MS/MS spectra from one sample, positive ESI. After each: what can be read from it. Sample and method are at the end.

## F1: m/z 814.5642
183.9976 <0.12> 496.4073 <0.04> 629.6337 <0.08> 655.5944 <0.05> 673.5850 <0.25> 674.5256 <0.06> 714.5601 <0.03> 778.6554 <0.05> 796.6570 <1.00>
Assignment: No annotation. RT 33.0 min.

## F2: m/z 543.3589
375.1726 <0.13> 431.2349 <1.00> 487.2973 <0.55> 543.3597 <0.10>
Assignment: C33H52O4P+; most likely C33H51O4P as [M+H]+. No structure assigned. (p = 0.91). RT 36.7 min.
Structure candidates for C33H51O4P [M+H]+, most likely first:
- CCC(C)OP1(=O)Oc2c(cc(C(C)(C)C)cc2C(C)(C)C)Cc2cc(C(C)(C)C)cc(C(C)(C)C)c2O1 (0.14)
- not listed (0.86)
Peaks:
- 375.1726 C21H28O4P+
- 431.2349 C25H36O4P+
- 487.2973 C29H44O4P+ loss of C4H8
- 543.3597 precursor

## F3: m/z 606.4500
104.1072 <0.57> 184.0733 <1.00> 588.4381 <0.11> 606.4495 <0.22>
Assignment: [M+H]+ of LPC 24:1, C32H64NO7P (rule-based lipid annotation). Double-bond position and branching are not determined. RT 36.3 min.
Peaks:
- 104.1072 C5H14NO+
- 184.0733 C5H15NO4P+
- 588.4381 C32H63NO6P+ loss of H2O
- 606.4495 precursor

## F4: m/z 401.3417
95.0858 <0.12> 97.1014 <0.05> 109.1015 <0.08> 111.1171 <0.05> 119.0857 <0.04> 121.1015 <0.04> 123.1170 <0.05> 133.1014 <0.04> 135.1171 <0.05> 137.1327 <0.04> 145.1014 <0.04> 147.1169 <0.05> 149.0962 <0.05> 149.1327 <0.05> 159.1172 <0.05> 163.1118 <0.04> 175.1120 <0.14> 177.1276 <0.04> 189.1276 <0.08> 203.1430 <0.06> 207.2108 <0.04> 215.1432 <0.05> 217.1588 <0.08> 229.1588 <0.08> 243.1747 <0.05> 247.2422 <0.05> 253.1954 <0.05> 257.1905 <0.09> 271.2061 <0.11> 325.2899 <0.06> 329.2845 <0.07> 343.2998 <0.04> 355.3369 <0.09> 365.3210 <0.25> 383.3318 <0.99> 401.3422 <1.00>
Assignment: The ion is C27H45O2+. Likely class: Steroids and steroid derivatives. (p = 1.00). RT 34.2 min.
Peaks:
- 95.0858 C7H11+
- 97.1014 C7H13+
- 109.1015 C8H13+
- 111.1171 C8H15+
- 121.1015 C9H13+
- 123.1170 C9H15+
- 133.1014 C10H13+
- 135.1171 C10H15+
- 145.1014 C11H13+
- 147.1169 C11H15+
- 149.0962 C10H13O+
- 149.1327 C11H17+
- 159.1172 C12H15+
- 163.1118 C11H15O+
- 175.1120 C12H15O+
- 177.1276 C12H17O+
- 189.1276 C13H17O+
- 203.1430 C14H19O+
- 207.2108 C15H27+
- 215.1432 C15H19O+
- 217.1588 C15H21O+
- 229.1588 C16H21O+
- 243.1747 C17H23O+
- 247.2422 C18H31+
- 257.1905 C18H25O+
- 271.2061 C19H27O+
- 325.2899 C24H37+ loss of C3H8O2
- 329.2845 C23H37O+ loss of C4H8O
- 355.3369 C26H43+ loss of CH2O2
- 365.3210 C27H41+ loss of 2 H2O
- 383.3318 C27H43O+ loss of H2O
- 401.3422 precursor

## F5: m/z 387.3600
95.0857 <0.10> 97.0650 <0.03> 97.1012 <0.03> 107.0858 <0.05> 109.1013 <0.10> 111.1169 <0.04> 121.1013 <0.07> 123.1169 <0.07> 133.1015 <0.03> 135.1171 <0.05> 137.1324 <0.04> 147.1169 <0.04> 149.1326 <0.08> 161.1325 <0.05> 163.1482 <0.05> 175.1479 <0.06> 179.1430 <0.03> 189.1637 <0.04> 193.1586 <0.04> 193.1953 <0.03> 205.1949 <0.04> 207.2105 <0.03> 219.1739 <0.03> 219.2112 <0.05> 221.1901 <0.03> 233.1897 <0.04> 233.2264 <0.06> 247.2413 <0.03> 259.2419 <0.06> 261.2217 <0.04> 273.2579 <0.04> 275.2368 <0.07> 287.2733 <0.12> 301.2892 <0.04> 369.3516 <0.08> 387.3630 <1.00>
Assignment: The ion is C27H47O+. Likely class: Steroids and steroid derivatives. (p = 1.00). RT 35.0 min.
Peaks:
- 95.0857 C7H11+
- 97.0650 C6H9O+
- 97.1012 C7H13+
- 107.0858 C8H11+
- 109.1013 C8H13+
- 111.1169 C8H15+
- 121.1013 C9H13+
- 123.1169 C9H15+
- 133.1015 C10H13+
- 135.1171 C10H15+
- 137.1324 C10H17+
- 147.1169 C11H15+
- 149.1326 C11H17+
- 161.1325 C12H17+
- 163.1482 C12H19+
- 175.1479 C13H19+
- 179.1430 C12H19O+
- 189.1637 C14H21+
- 193.1586 C13H21O+
- 193.1953 C14H25+
- 205.1949 C15H25+
- 207.2105 C15H27+
- 219.1739 C15H23O+
- 219.2112 C16H27+
- 221.1901 C15H25O+
- 233.1897 C16H25O+
- 233.2264 C17H29+
- 247.2413 C18H31+
- 259.2419 C19H31+
- 261.2217 C18H29O+
- 273.2579 C20H33+
- 275.2368 C19H31O+
- 287.2733 C21H35+
- 301.2892 C22H37+ loss of C5H10O
- 369.3516 C27H45+ loss of H2O
- 387.3630 precursor

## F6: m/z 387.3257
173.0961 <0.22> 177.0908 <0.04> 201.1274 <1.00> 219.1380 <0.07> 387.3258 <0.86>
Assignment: Tentative composition C26H43O2+. (p = 0.64). RT 36.7 min.
Peaks:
- 173.0961 C12H13O+
- 201.1274 C14H17O+
- 219.1380 C14H19O2+
- 387.3258 precursor

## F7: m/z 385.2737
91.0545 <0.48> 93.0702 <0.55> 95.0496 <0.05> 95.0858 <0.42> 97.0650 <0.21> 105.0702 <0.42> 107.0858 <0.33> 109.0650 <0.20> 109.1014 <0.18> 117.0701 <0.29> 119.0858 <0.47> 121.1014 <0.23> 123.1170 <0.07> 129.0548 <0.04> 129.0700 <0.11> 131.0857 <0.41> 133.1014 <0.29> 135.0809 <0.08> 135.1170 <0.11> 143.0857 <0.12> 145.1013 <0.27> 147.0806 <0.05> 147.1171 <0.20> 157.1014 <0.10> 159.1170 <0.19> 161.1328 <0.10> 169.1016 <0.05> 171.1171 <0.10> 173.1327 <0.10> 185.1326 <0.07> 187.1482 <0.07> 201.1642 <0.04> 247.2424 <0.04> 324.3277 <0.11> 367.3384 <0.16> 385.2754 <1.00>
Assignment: The ion is C25H37O3+. (p = 1.00). RT 34.0 min.
Peaks:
- 91.0545 C7H7+
- 93.0702 C7H9+
- 95.0496 C6H7O+
- 95.0858 C7H11+
- 97.0650 C6H9O+
- 105.0702 C8H9+
- 107.0858 C8H11+
- 109.0650 C7H9O+
- 109.1014 C8H13+
- 117.0701 C9H9+
- 119.0858 C9H11+
- 121.1014 C9H13+
- 123.1170 C9H15+
- 129.0548 C6H9O3+
- 129.0700 C10H9+
- 131.0857 C10H11+
- 133.1014 C10H13+
- 135.0809 C9H11O+
- 135.1170 C10H15+
- 143.0857 C11H11+
- 145.1013 C11H13+
- 147.0806 C10H11O+
- 147.1171 C11H15+
- 157.1014 C12H13+
- 159.1170 C12H15+
- 161.1328 C12H17+
- 169.1016 C13H13+
- 171.1171 C13H15+
- 173.1327 C13H17+
- 185.1326 C14H17+
- 187.1482 C14H19+
- 201.1642 C15H21+
- 247.2424 C18H31+
- 385.2754 precursor

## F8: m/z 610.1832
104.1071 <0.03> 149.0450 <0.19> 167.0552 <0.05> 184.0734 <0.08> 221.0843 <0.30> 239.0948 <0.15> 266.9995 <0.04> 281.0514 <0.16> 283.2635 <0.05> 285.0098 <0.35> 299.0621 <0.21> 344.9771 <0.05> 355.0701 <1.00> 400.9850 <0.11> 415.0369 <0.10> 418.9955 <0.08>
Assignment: Not annotated. RT 34.1 min.

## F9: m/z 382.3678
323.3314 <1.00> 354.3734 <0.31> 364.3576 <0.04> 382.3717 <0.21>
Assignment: Tentative composition C24H48NO2+. (p = 0.54). RT 36.4 min.
Peaks:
- 323.3314 C22H43O+ loss of C2H5NO
- 354.3734 C23H48NO+ loss of CO
- 364.3576 C24H46NO+ loss of H2O
- 382.3717 precursor

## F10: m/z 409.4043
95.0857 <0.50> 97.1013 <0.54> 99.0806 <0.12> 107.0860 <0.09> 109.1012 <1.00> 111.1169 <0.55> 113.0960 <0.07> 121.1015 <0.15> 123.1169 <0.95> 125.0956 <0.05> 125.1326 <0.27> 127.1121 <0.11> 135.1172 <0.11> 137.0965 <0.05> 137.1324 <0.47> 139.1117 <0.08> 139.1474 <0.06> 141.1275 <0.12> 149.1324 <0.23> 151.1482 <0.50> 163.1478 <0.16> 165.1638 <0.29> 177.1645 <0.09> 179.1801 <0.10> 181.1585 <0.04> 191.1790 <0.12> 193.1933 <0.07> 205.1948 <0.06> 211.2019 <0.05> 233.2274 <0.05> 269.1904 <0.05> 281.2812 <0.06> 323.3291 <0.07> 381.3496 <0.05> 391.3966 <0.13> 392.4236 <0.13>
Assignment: C27H53O2+; most likely C27H52O2 as [M+H]+. No structure assigned. (p = 0.94). RT 36.4 min.
Peaks:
- 95.0857 C7H11+
- 97.1013 C7H13+
- 99.0806 C6H11O+
- 107.0860 C8H11+
- 109.1012 C8H13+
- 111.1169 C8H15+
- 113.0960 C7H13O+
- 121.1015 C9H13+
- 123.1169 C9H15+
- 125.0956 C8H13O+
- 125.1326 C9H17+
- 127.1121 C8H15O+
- 135.1172 C10H15+
- 137.0965 C9H13O+
- 137.1324 C10H17+
- 139.1117 C9H15O+
- 139.1474 C10H19+
- 141.1275 C9H17O+
- 149.1324 C11H17+
- 151.1482 C11H19+
- 163.1478 C12H19+
- 165.1638 C12H21+
- 177.1645 C13H21+
- 179.1801 C13H23+
- 181.1585 C12H21O+
- 191.1790 C14H23+
- 205.1948 C15H25+
- 323.3291 C22H43O+ loss of C5H10O
- 391.3966 C27H51O+ loss of H2O

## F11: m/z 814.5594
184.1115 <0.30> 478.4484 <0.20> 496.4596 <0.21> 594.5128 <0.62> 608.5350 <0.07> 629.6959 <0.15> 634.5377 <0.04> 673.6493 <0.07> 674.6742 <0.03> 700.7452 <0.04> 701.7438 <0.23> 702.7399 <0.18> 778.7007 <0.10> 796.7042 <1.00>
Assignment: No confident match or formula. RT 35.9 min.

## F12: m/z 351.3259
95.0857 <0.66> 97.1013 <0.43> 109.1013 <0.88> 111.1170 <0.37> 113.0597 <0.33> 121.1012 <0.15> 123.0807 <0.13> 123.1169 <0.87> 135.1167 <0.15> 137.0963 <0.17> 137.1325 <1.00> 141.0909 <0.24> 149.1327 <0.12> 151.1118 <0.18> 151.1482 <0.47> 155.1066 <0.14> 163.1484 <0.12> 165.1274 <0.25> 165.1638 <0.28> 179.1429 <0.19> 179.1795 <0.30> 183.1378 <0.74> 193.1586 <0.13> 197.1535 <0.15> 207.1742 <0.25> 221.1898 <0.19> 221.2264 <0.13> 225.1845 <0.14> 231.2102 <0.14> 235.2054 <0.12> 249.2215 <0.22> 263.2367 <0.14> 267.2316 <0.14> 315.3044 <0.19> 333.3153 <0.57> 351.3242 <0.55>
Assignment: The ion is C23H43O2+. (p = 0.98). RT 33.4 min.
Peaks:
- 95.0857 C7H11+
- 97.1013 C7H13+
- 109.1013 C8H13+
- 111.1170 C8H15+
- 113.0597 C6H9O2+
- 121.1012 C9H13+
- 123.0807 C8H11O+
- 123.1169 C9H15+
- 135.1167 C10H15+
- 137.0963 C9H13O+
- 137.1325 C10H17+
- 141.0909 C8H13O2+
- 149.1327 C11H17+
- 151.1118 C10H15O+
- 151.1482 C11H19+
- 155.1066 C9H15O2+
- 163.1484 C12H19+
- 165.1274 C11H17O+
- 165.1638 C12H21+
- 179.1429 C12H19O+
- 179.1795 C13H23+
- 183.1378 C11H19O2+
- 193.1586 C13H21O+
- 197.1535 C12H21O2+
- 207.1742 C14H23O+
- 221.1898 C15H25O+
- 221.2264 C16H29+
- 225.1845 C14H25O2+
- 235.2054 C16H27O+
- 249.2215 C17H29O+
- 263.2367 C18H31O+ loss of C5H12O
- 267.2316 C17H31O2+ loss of C6H12
- 315.3044 C23H39+ loss of 2 H2O
- 333.3153 C23H41O+ loss of H2O
- 351.3242 precursor

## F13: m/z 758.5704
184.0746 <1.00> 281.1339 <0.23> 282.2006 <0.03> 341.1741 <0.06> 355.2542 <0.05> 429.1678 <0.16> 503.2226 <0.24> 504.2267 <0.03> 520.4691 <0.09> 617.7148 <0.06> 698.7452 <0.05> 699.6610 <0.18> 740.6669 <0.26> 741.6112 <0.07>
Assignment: Lipid: PC 34:2 (C42H80NO8P, [M+H]+). RT 33.1 min.
Peaks:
- 281.1339 C22H17+
- 520.4691 C33H62NO3+

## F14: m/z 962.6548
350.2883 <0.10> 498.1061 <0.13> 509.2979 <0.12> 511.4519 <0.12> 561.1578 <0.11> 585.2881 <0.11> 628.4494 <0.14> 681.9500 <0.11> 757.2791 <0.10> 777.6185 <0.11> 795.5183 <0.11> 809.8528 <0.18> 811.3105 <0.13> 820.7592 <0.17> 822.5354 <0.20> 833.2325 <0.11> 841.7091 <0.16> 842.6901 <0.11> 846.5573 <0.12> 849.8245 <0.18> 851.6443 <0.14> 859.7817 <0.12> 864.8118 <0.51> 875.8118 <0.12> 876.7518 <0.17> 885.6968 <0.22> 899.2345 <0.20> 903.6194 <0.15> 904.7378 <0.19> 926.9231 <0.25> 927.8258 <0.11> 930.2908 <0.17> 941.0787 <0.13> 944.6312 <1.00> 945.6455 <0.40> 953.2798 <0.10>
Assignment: Unassigned. RT 36.2 min.

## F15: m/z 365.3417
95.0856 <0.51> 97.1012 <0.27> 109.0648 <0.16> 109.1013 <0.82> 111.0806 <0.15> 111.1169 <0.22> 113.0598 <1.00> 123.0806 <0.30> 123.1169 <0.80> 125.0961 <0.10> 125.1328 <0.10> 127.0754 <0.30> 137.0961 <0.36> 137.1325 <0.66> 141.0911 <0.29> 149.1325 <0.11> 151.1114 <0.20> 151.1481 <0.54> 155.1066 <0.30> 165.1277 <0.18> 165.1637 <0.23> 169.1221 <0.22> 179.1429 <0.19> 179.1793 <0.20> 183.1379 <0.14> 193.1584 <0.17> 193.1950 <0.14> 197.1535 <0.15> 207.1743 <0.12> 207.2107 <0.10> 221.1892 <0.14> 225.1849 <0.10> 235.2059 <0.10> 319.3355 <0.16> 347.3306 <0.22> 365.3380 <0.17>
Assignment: The ion is C24H45O2+. (p = 0.96). RT 36.1 min.
Peaks:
- 95.0856 C7H11+
- 97.1012 C7H13+
- 109.0648 C7H9O+
- 109.1013 C8H13+
- 111.0806 C7H11O+
- 111.1169 C8H15+
- 113.0598 C6H9O2+
- 123.0806 C8H11O+
- 123.1169 C9H15+
- 125.0961 C8H13O+
- 125.1328 C9H17+
- 127.0754 C7H11O2+
- 137.0961 C9H13O+
- 137.1325 C10H17+
- 141.0911 C8H13O2+
- 149.1325 C11H17+
- 151.1114 C10H15O+
- 151.1481 C11H19+
- 155.1066 C9H15O2+
- 165.1277 C11H17O+
- 165.1637 C12H21+
- 169.1221 C10H17O2+
- 179.1429 C12H19O+
- 179.1793 C13H23+
- 183.1379 C11H19O2+
- 193.1584 C13H21O+
- 193.1950 C14H25+
- 197.1535 C12H21O2+
- 207.1743 C14H23O+
- 207.2107 C15H27+
- 221.1892 C15H25O+
- 225.1849 C14H25O2+
- 235.2059 C16H27O+
- 319.3355 C23H43+ loss of CH2O2
- 347.3306 C24H43O+ loss of H2O
- 365.3380 precursor

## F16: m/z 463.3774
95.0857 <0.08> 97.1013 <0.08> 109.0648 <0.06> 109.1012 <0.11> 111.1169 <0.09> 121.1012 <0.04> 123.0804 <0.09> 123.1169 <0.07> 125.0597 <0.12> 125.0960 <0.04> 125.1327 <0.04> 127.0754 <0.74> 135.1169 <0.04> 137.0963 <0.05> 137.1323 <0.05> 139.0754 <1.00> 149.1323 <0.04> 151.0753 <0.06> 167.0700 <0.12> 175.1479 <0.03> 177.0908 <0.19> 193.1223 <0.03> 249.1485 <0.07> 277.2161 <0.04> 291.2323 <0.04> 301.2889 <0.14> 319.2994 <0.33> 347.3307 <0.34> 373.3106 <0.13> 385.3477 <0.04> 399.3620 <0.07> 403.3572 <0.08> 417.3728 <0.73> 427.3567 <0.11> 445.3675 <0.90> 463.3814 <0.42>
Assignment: The ion is C29H51O4+. (p = 0.99). RT 33.4 min.
Peaks:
- 95.0857 C7H11+
- 97.1013 C7H13+
- 109.0648 C7H9O+
- 109.1012 C8H13+
- 111.1169 C8H15+
- 123.0804 C8H11O+
- 123.1169 C9H15+
- 125.0597 C7H9O2+
- 127.0754 C7H11O2+
- 135.1169 C10H15+
- 137.0963 C9H13O+
- 137.1323 C10H17+
- 139.0754 C8H11O2+
- 151.0753 C9H11O2+
- 167.0700 C9H11O3+
- 177.0908 C11H13O2+
- 249.1485 C15H21O3+
- 301.2889 C22H37+
- 319.2994 C22H39O+
- 347.3307 C24H43O+
- 373.3106 C25H41O2+ loss of C4H10O2
- 385.3477 C27H45O+ loss of C2H6O3
- 399.3620 C28H47O+ loss of CH2O2 + H2O
- 403.3572 C27H47O2+ loss of C2H4O2
- 417.3728 C28H49O2+ loss of CH2O2
- 427.3567 C29H47O2+ loss of 2 H2O
- 445.3675 C29H49O3+ loss of H2O
- 463.3814 precursor

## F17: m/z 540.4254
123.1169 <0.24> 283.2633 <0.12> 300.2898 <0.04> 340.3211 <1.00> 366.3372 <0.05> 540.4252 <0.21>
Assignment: C31H58NO6+; most likely C31H57NO6 as [M+H]+. No structure assigned. Likely class: Fatty Acyls. (p = 0.92). RT 34.3 min.
Structure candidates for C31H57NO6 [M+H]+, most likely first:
- CCCCCCCCCCCCCCCC(=O)OCCN1C(C)(C)CC(OC(=O)CCC(=O)O)CC1(C)C (in silico) (0.22)
- not listed (0.78)
Peaks:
- 123.1169 C9H15+
- 283.2633 C18H35O2+
- 340.3211 C21H42NO2+
- 366.3372 C23H44NO2+
- 540.4252 precursor

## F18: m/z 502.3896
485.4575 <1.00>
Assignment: No annotation. RT 33.0 min.

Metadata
Organism or sample type: Mus musculus; MERS coronavirus
Instrument: LTQ Orbitrap Velos
Study design: Lipidomics of lungs from hDPP4 transgenic mice infected with mouse-adapted icMERS-CoV at two doses, compared with mock-infected controls, sampled on days 2, 4 and 7. The study is part of a multi-omics compendium of host responses to viral infection.
Strain: C57BL/6J-hDPP4
Time: day 7
Dose: 5x10^6 pfu
Method: lipidomics LC-MS/MS positive mode, LTQ Orbitrap Velos, HSS T3
Material: lung
Treatment: icMERS-CoV MA1 infection, 5x10^6 pfu
Title: Mouse lung lipidome response to an icMERS coronavirus MM001
MassIVE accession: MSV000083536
